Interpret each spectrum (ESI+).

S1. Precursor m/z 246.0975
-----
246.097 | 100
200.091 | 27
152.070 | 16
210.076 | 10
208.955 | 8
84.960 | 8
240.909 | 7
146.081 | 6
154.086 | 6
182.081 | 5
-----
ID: Likely formula C10H15NO6 ([M+H]+, ion C10H16NO6+). tR 0.4 min.
Annotated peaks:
  246.097 C10H16NO6+ (precursor)
  210.076 C10H12NO4+ loss of 2 H2O
  200.091 C9H14NO4+ loss of CH2O2
  182.081 C9H12NO3+ loss of CH2O2 + H2O
  154.086 C8H12NO2+ loss of C2H4O4
  152.070 C8H10NO2+ loss of C2H6O4
  146.081 C6H12NO3+
Ranked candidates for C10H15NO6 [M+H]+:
  53% Mycosporine glycine, COC1=C(NCC(=O)O)CC(O)(CO)CC1=O
  47% something else

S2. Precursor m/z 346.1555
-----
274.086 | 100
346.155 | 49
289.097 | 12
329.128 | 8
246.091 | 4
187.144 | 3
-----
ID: Likely formula C21H19N3O2 ([M+H]+, ion C21H20N3O2+). tR 2.4 min.
Annotated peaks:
  346.155 C21H20N3O2+ (precursor)
  329.128 C21H17N2O2+ loss of NH3
  289.097 C18H13N2O2+ loss of C3H7N
  274.086 C18H12NO2+ loss of C3H8N2
  246.091 C17H12NO+

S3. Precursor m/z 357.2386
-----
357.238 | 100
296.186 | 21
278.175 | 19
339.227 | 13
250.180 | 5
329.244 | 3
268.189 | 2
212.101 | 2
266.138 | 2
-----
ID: Ion formula C18H33N2O5+; adduct and structure open. tR 2.8 min.
Annotated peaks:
  357.238 C18H33N2O5+ (precursor)
  339.227 C18H31N2O4+ loss of H2O
  329.244 C17H33N2O4+ loss of CO
  296.186 C16H26NO4+ loss of C2H7NO
  278.175 C16H24NO3+ loss of C2H9NO2
  250.180 C15H24NO2+

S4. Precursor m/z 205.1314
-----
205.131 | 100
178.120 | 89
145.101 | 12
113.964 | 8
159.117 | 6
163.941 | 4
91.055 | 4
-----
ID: Ion formula C10H18N2NaO+; adduct and structure open. tR 3.0 min.
Annotated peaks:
  205.131 C10H18N2NaO+ (precursor)
  178.120 C9H17NNaO+ loss of HCN
  91.055 C7H7+

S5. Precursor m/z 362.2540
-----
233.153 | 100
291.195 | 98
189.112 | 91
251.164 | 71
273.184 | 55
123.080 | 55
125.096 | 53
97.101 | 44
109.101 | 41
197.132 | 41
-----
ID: Likely formula C18H32O6 ([M+NH4]+, ion C18H36NO6+). tR 3.1 min.
Annotated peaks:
  291.195 C18H27O3+ loss of H9NO3
  273.184 C18H25O2+ loss of H11NO4
  251.164 C15H23O3+
  233.153 C15H21O2+
  197.132 C15H17+
  189.112 C9H17O4+
  125.096 C8H13O+
  123.080 C8H11O+
  109.101 C8H13+
  97.101 C7H13+
Ranked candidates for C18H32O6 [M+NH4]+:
  6% FA 18:2+4O, CCC(O)C1CC(O)C(C=CC(O)CCCCCCCC(=O)O)O1
  5% delta14-10-PhytoF, CCC(O)C=CC1OC(C(O)CCCCCCCC(=O)O)CC1O
  4% delta14-9-PhytoF, CCC(O)C=CC(O)C1CC(O)C(CCCCCCCC(=O)O)O1
  3% delta10-13-PhytoF, CCC1OC(C(O)C=CC(O)CCCCCCCC(=O)O)CC1O
  82% something else

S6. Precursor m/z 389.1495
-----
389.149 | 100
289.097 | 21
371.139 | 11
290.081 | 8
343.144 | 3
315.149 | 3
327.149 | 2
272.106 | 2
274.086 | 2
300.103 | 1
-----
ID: Ion formula C23H21N2O4+; adduct and structure open. tR 3.1 min.
Annotated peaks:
  389.149 C23H21N2O4+ (precursor)
  371.139 C23H19N2O3+ loss of H2O
  343.144 C22H19N2O2+ loss of CH2O2
  327.149 C22H19N2O+ loss of CH2O3
  315.149 C21H19N2O+ loss of C2H2O3
  300.103 C20H14NO2+ loss of C3H7NO2
  290.081 C18H12NO3+ loss of C5H9NO
  289.097 C18H13N2O2+
  274.086 C18H12NO2+
  272.106 C19H14NO+

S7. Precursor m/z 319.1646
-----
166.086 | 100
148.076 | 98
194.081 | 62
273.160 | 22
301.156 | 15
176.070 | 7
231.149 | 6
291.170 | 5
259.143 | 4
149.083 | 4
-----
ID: Likely formula C17H22N2O4 ([M+H]+, ion C17H23N2O4+). tR 3.2 min.
Annotated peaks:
  301.156 C17H21N2O3+ loss of H2O
  291.170 C16H23N2O3+ loss of CO
  273.160 C16H21N2O2+ loss of CH2O2
  259.143 C15H19N2O2+ loss of C2H4O2
  231.149 C14H19N2O+ loss of C3H4O3
  194.081 C10H12NO3+
  176.070 C10H10NO2+
  166.086 C9H12NO2+
  148.076 C9H10NO+

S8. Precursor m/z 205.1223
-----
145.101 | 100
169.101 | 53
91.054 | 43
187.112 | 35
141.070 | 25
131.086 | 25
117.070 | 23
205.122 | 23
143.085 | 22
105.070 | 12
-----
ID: Ion formula C13H17O2+; adduct and structure open. tR 3.4 min.
Annotated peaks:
  205.122 C13H17O2+ (precursor)
  187.112 C13H15O+ loss of H2O
  169.101 C13H13+ loss of 2 H2O
  145.101 C11H13+ loss of C2H4O2
  143.085 C11H11+ loss of C2H6O2
  141.070 C11H9+ loss of C2H8O2
  131.086 C10H11+ loss of C3H6O2
  117.070 C9H9+ loss of C4H8O2
  105.070 C8H9+
  91.054 C7H7+

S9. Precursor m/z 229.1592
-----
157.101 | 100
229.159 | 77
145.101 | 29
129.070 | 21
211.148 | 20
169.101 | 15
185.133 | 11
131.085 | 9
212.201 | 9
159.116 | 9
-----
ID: Ion formula C16H21O+; adduct and structure open. tR 3.4 min.
Annotated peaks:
  229.159 C16H21O+ (precursor)
  211.148 C16H19+ loss of H2O
  185.133 C14H17+ loss of C2H4O
  169.101 C13H13+ loss of C3H8O
  159.116 C12H15+ loss of C4H6O
  157.101 C12H13+ loss of C4H8O
  145.101 C11H13+ loss of C5H8O
  131.085 C10H11+ loss of C6H10O
  129.070 C10H9+

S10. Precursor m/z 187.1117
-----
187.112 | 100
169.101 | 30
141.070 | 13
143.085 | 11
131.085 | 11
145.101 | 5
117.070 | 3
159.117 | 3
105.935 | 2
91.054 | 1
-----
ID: Ion formula C13H15O+; adduct and structure open. tR 3.4 min.
Annotated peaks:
  187.112 C13H15O+ (precursor)
  169.101 C13H13+ loss of H2O
  159.117 C12H15+ loss of CO
  145.101 C11H13+ loss of C2H2O
  143.085 C11H11+ loss of C2H4O
  141.070 C11H9+ loss of C2H6O
  131.085 C10H11+ loss of C3H4O
  117.070 C9H9+ loss of C4H6O
  91.054 C7H7+ loss of C6H8O

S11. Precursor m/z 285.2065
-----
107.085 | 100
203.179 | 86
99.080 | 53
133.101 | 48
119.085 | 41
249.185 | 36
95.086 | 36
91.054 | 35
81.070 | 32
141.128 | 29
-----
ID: Likely formula C16H28O4 ([M+H]+, ion C16H29O4+). tR 3.5 min.
Annotated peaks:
  249.185 C16H25O2+ loss of 2 H2O
  203.179 C15H23+ loss of CH6O4
  141.128 C9H17O+
  133.101 C10H13+
  119.085 C9H11+
  107.085 C8H11+
  99.080 C6H11O+
  95.086 C7H11+
  91.054 C7H7+
  81.070 C6H9+

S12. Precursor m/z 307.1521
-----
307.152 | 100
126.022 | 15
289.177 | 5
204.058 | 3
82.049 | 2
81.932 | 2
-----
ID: Not annotated. tR 3.6 min.

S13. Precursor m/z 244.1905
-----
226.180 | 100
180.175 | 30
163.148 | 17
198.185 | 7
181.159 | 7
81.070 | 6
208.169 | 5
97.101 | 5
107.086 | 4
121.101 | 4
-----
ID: Likely formula C13H25NO3 ([M+H]+, ion C13H26NO3+). Class: Fatty Acyls. tR 3.6 min.
Annotated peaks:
  226.180 C13H24NO2+ loss of H2O
  208.169 C13H22NO+ loss of 2 H2O
  198.185 C12H24NO+ loss of CH2O2
  181.159 C12H21O+ loss of CH5NO2
  180.175 C12H22N+ loss of CH2O2 + H2O
  163.148 C12H19+ loss of CH7NO3
  107.086 C8H11+
  97.101 C7H13+
  81.070 C6H9+
Ranked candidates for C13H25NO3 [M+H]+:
  21% 13-amino-13-oxotridecanoic acid, NC(=O)CCCCCCCCCCCC(=O)O (in silico)
  79% something else

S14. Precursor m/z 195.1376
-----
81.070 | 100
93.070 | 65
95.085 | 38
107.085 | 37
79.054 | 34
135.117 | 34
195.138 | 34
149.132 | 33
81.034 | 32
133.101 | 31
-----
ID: Ion formula C12H19O2+; adduct and structure open. tR 3.8 min.
Annotated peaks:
  195.138 C12H19O2+ (precursor)
  149.132 C11H17+ loss of CH2O2
  135.117 C10H15+ loss of C2H4O2
  133.101 C10H13+ loss of C2H6O2
  107.085 C8H11+ loss of C4H8O2
  95.085 C7H11+
  93.070 C7H9+
  81.070 C6H9+
  81.034 C5H5O+
  79.054 C6H7+

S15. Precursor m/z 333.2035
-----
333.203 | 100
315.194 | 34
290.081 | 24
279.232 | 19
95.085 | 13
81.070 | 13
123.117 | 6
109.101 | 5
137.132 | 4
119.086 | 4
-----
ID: Ion formula C18H30NaO4+; adduct and structure open. Another ion of the same compound would help confirm this. tR 3.8 min.
Annotated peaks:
  333.203 C18H30NaO4+ (precursor)
  315.194 C18H28NaO3+ loss of H2O
  137.132 C10H17+
  123.117 C9H15+
  119.086 C9H11+
  109.101 C8H13+
  95.085 C7H11+
  81.070 C6H9+

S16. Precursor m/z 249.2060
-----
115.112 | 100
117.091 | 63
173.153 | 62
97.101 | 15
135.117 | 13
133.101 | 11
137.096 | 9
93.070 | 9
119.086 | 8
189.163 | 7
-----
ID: Likely formula C13H28O4 ([M+H]+, ion C13H29O4+). tR 3.8 min.
Annotated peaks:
  173.153 C10H21O2+ loss of C3H8O2
  135.117 C10H15+
  133.101 C10H13+
  119.086 C9H11+
  117.091 C6H13O2+
  115.112 C7H15O+
  97.101 C7H13+
  93.070 C7H9+
Ranked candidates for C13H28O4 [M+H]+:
  30% Tri(propylene glycol) butyl ether, CCCCOCC(C)OCC(C)OCC(C)O
  8% 2-[2-(2-butoxypropoxy)propoxy]propan-1-ol, CCCCOC(C)COC(C)COC(C)CO
  4% 1-[1-(2-butoxypropoxy)propan-2-yloxy]propan-2-ol, CCCCOC(C)COCC(C)OCC(C)O
  58% something else

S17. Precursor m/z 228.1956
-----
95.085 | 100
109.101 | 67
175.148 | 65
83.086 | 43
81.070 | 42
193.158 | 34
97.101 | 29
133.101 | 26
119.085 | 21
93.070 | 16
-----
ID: Ion formula C13H26NO2+; adduct and structure open. tR 3.9 min.
Annotated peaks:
  193.158 C13H21O+ loss of H2O + NH3
  175.148 C13H19+ loss of 2 H2O + NH3
  133.101 C10H13+ loss of C3H13NO2
  119.085 C9H11+
  109.101 C8H13+
  97.101 C7H13+
  95.085 C7H11+
  93.070 C7H9+
  83.086 C6H11+
  81.070 C6H9+

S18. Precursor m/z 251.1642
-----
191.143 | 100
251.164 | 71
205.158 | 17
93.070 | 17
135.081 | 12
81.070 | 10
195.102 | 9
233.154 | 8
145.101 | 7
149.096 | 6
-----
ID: Ion formula C15H23O3+; adduct and structure open. tR 4.0 min.
Annotated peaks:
  251.164 C15H23O3+ (precursor)
  233.154 C15H21O2+ loss of H2O
  205.158 C14H21O+ loss of CH2O2
  195.102 C11H15O3+ loss of C4H8
  191.143 C13H19O+ loss of C2H4O2
  149.096 C10H13O+
  145.101 C11H13+
  135.081 C9H11O+
  93.070 C7H9+
  81.070 C6H9+

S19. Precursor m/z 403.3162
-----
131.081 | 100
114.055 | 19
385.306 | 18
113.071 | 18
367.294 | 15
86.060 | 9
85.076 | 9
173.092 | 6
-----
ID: Likely formula C21H42N2O5 ([M+H]+, ion C21H43N2O5+). Class: Carboxylic acids and derivatives. tR 4.3 min.
Annotated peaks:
  385.306 C21H41N2O4+ loss of H2O
  367.294 C21H39N2O3+ loss of 2 H2O
  173.092 C7H13N2O3+
  131.081 C5H11N2O2+
  114.055 C5H8NO2+
  113.071 C5H9N2O+
  86.060 C4H8NO+
  85.076 C4H9N2+

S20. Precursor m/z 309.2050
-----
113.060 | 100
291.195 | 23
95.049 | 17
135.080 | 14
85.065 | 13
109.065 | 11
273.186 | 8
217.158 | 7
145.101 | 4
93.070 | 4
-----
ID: Ion formula C18H29O4+; adduct and structure open. tR 4.4 min.
Annotated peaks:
  291.195 C18H27O3+ loss of H2O
  273.186 C18H25O2+ loss of 2 H2O
  217.158 C15H21O+ loss of C3H8O3
  135.080 C9H11O+
  113.060 C6H9O2+
  109.065 C7H9O+
  95.049 C6H7O+
  85.065 C5H9O+

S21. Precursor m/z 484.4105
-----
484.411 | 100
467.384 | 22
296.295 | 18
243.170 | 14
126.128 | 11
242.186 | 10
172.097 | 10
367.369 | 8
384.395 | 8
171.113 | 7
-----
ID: Likely formula C27H53N3O4 ([M+H]+, ion C27H54N3O4+). Class: Fatty Acyls. tR 4.4 min.
Annotated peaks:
  484.411 C27H54N3O4+ (precursor)
  467.384 C27H51N2O4+ loss of NH3
  384.395 C23H50N3O+
  367.369 C23H47N2O+
  296.295 C19H38NO+
  243.170 C12H23N2O3+
  242.186 C12H24N3O2+
  172.097 C8H14NO3+
  171.113 C8H15N2O2+
  126.128 C8H16N+
Ranked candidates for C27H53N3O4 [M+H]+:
  23% CCCCCCCCCCCCCCC(=O)NCCCCNCCCCNC(=O)CCC(=O)O (in silico)
  77% something else

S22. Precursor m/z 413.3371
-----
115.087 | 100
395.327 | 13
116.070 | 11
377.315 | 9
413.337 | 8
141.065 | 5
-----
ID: Likely formula C23H44N2O4 ([M+H]+, ion C23H45N2O4+). tR 4.5 min.
Annotated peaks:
  413.337 C23H45N2O4+ (precursor)
  395.327 C23H43N2O3+ loss of H2O
  377.315 C23H41N2O2+ loss of 2 H2O
  141.065 C6H9N2O2+
  116.070 C5H10NO2+
  115.087 C5H11N2O+

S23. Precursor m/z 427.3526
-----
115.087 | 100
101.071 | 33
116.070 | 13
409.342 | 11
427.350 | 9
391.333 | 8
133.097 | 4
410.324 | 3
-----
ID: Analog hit: Ornithine-C19:0 | CCCCCCCCCCCCCCCCCCC(=O)NC(CCCN)C(=O)O | [M+H]+ | delta +13.9793 | +O -H2. So [M+H]+ of C24H46N2O4. Treat the relationship as a lead only. tR 4.6 min.
Annotated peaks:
  427.350 C24H47N2O4+ (precursor)
  409.342 C24H45N2O3+ loss of H2O
  391.333 C24H43N2O2+ loss of 2 H2O
  133.097 C5H13N2O2+
  116.070 C5H10NO2+
  115.087 C5H11N2O+
  101.071 C4H9N2O+

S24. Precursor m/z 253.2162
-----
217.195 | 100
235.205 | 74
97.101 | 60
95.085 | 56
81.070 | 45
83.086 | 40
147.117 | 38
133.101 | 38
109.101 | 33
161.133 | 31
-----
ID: Ion formula C16H29O2+; adduct and structure open. Class: Fatty Acyls. tR 4.7 min.
Annotated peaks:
  235.205 C16H27O+ loss of H2O
  217.195 C16H25+ loss of 2 H2O
  133.101 C10H13+
  109.101 C8H13+
  97.101 C7H13+
  95.085 C7H11+
  83.086 C6H11+
  81.070 C6H9+

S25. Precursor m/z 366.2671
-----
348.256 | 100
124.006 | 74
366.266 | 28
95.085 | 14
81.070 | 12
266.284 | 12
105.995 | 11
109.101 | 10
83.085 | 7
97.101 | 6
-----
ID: Likely formula C18H39NO4S ([M+H]+, ion C18H40NO4S+). Class: Organic sulfonic acids and derivatives. tR 4.7 min.
Annotated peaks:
  366.266 C18H40NO4S+ (precursor)
  348.256 C18H38NO3S+ loss of H2O
  266.284 C18H36N+ loss of H4O4S
  124.006 C2H6NO3S+
  109.101 C8H13+
  105.995 C2H4NO2S+
  97.101 C7H13+
  95.085 C7H11+
  83.085 C6H11+
  81.070 C6H9+
Ranked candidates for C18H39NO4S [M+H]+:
  49% 2-amino-3-hydroxy-octadecane-1-sulfonate, CCCCCCCCCCCCCCCC(O)C(N)CS(=O)(=O)O
  51% something else

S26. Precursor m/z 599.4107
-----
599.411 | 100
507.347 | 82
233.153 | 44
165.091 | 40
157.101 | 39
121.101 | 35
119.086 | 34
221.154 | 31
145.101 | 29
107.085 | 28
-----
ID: Ion formula C40H55O4+; adduct and structure open. Class: Prenol lipids. tR 4.7 min.
Annotated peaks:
  599.411 C40H55O4+ (precursor)
  507.347 C33H47O4+ loss of C7H8
  233.153 C15H21O2+
  221.154 C14H21O2+
  165.091 C10H13O2+
  157.101 C12H13+
  145.101 C11H13+
  121.101 C9H13+
  119.086 C9H11+
  107.085 C8H11+

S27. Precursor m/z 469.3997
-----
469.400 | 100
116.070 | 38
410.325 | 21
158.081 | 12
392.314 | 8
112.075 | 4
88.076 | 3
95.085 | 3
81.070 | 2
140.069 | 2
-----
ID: Ion C27H53N2O4+; neutral C27H52N2O4, RDBE 3; structure open. tR 4.7 min.
Annotated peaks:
  469.400 C27H53N2O4+ (precursor)
  410.325 C24H44NO4+ loss of C3H9N
  392.314 C24H42NO3+ loss of C3H11NO
  158.081 C7H12NO3+
  116.070 C5H10NO2+
  112.075 C6H10NO+
  95.085 C7H11+
  88.076 C4H10NO+
  81.070 C6H9+

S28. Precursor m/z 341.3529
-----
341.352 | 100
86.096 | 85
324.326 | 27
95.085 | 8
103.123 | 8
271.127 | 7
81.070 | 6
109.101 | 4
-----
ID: Likely formula C21H44N2O ([M+H]+, ion C21H45N2O+). Class: Fatty Acyls. tR 4.9 min.
Annotated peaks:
  341.352 C21H45N2O+ (precursor)
  324.326 C21H42NO+ loss of NH3
  109.101 C8H13+
  103.123 C5H15N2+
  95.085 C7H11+
  86.096 C5H12N+
  81.070 C6H9+
Ranked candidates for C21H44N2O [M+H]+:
  11% N-(5-aminopentyl)hexadecanamide, CCCCCCCCCCCCCCCC(=O)NCCCCCN (in silico)
  89% something else

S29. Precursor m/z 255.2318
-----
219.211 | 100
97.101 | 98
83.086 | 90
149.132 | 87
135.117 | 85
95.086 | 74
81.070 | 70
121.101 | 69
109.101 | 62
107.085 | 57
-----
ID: Ion formula C16H31O2+; adduct and structure open. Class: Fatty Acyls. tR 4.9 min.
Annotated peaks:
  219.211 C16H27+ loss of 2 H2O
  135.117 C10H15+
  121.101 C9H13+
  109.101 C8H13+
  107.085 C8H11+
  97.101 C7H13+
  95.086 C7H11+
  83.086 C6H11+
  81.070 C6H9+

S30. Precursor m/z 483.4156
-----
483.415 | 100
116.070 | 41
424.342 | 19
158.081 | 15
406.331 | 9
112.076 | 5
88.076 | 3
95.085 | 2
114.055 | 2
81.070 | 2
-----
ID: Tentative composition C28H55N2O4+. tR 4.9 min.
Annotated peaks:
  483.415 C28H55N2O4+ (precursor)
  424.342 C25H46NO4+ loss of C3H9N
  406.331 C25H44NO3+ loss of C3H11NO
  158.081 C7H12NO3+
  116.070 C5H10NO2+
  112.076 C6H10NO+
  95.085 C7H11+
  88.076 C4H10NO+

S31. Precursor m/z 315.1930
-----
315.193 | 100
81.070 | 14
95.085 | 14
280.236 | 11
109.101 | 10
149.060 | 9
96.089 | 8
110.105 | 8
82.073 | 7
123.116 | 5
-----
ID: Ion formula C18H28NaO3+; adduct and structure open. Another ion of the same compound would help confirm this. tR 5.0 min.
Annotated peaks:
  315.193 C18H28NaO3+ (precursor)
  149.060 C9H9O2+
  123.116 C9H15+
  109.101 C8H13+
  95.085 C7H11+
  81.070 C6H9+

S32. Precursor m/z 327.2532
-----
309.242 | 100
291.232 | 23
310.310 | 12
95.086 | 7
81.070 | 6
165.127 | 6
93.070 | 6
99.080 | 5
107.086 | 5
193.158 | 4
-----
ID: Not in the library, but it fragments like FA 18:2;O offset by +30.0106 = +CH2O. Ion C19H35O4+, neutral C19H34O4. The link is tentative. tR 5.0 min.
Annotated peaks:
  309.242 C19H33O3+ loss of H2O
  291.232 C19H31O2+ loss of 2 H2O
  193.158 C13H21O+
  165.127 C11H17O+
  107.086 C8H11+
  99.080 C6H11O+
  95.086 C7H11+
  93.070 C7H9+
  81.070 C6H9+

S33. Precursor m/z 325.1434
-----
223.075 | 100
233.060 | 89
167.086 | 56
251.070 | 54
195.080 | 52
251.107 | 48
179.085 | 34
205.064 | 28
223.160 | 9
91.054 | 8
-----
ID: Ion formula C20H21O4+; adduct and structure open. tR 5.1 min.
Annotated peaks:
  251.107 C17H15O2+ loss of C3H6O2
  251.070 C16H11O3+ loss of C4H10O
  223.075 C15H11O2+
  205.064 C15H9O+
  195.080 C14H11O+
  179.085 C14H11+
  167.086 C13H11+
  91.054 C7H7+

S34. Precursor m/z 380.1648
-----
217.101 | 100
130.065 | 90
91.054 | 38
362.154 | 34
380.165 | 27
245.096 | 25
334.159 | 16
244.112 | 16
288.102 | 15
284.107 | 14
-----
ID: Likely formula C26H21NO2 ([M+H]+, ion C26H22NO2+). tR 5.1 min.
Annotated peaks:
  380.165 C26H22NO2+ (precursor)
  362.154 C26H20NO+ loss of H2O
  334.159 C25H20N+ loss of CH2O2
  288.102 C19H14NO2+ loss of C7H8
  284.107 C20H14NO+ loss of C6H8O
  245.096 C18H13O+
  244.112 C18H14N+
  217.101 C17H13+
  130.065 C9H8N+
  91.054 C7H7+

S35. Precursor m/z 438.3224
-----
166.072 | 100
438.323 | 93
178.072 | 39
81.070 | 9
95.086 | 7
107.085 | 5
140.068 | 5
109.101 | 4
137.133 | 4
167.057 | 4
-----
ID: Likely formula C26H39N5O ([M+H]+, ion C26H40N5O+). Class: Prenol lipids. tR 5.1 min.
Annotated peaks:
  438.323 C26H40N5O+ (precursor)
  178.072 C7H8N5O+
  166.072 C6H8N5O+
  137.133 C10H17+
  109.101 C8H13+
  107.085 C8H11+
  95.086 C7H11+
  81.070 C6H9+
Ranked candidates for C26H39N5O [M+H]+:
  14% C=C1CCC2C(C)(C)CCCC2(C)C1CCC(C)=CCn1c(=O)n(C)c2ncnc(N)c21
  9% CC(=CCn1c(=O)n(C)c2ncnc(N)c21)CCC1(C)C(C)CCC2(C)C(C)=CCCC21
  4% C=C1CCC2C(C)(C)CCCC2(C)C1CCC(C)=CCn1c[n+](C)c2ncnc(N[O-])c21
  73% something else

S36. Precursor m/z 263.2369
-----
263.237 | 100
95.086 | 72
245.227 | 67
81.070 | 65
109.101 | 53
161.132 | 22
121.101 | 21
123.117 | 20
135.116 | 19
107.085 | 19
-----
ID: Ion formula C18H31O+; adduct and structure open. Class: Fatty Acyls. tR 5.2 min.
Annotated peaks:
  263.237 C18H31O+ (precursor)
  245.227 C18H29+ loss of H2O
  161.132 C12H17+
  135.116 C10H15+
  123.117 C9H15+
  121.101 C9H13+
  109.101 C8H13+
  107.085 C8H11+
  95.086 C7H11+
  81.070 C6H9+

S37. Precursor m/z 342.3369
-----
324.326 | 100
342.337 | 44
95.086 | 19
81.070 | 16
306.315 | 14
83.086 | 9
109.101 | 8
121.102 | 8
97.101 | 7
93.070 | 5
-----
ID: Likely formula C21H43NO2 ([M+H]+, ion C21H44NO2+). tR 5.2 min.
Annotated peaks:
  342.337 C21H44NO2+ (precursor)
  324.326 C21H42NO+ loss of H2O
  306.315 C21H40N+ loss of 2 H2O
  121.102 C9H13+
  109.101 C8H13+
  97.101 C7H13+
  95.086 C7H11+
  93.070 C7H9+
  83.086 C6H11+
  81.070 C6H9+

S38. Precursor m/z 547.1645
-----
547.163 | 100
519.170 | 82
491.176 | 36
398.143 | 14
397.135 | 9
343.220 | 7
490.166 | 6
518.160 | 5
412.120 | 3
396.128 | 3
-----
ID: Not annotated. tR 5.3 min.

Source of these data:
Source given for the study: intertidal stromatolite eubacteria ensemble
Mass spectrometer: Q Exactive
Preparation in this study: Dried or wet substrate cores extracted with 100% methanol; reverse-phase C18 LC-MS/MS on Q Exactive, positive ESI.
Core depth: middle
Extract: methanol (100%)
Method: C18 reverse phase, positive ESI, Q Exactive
Time: day 2
Material: stromatolite substrate core
Setting: Middle of pool
Title: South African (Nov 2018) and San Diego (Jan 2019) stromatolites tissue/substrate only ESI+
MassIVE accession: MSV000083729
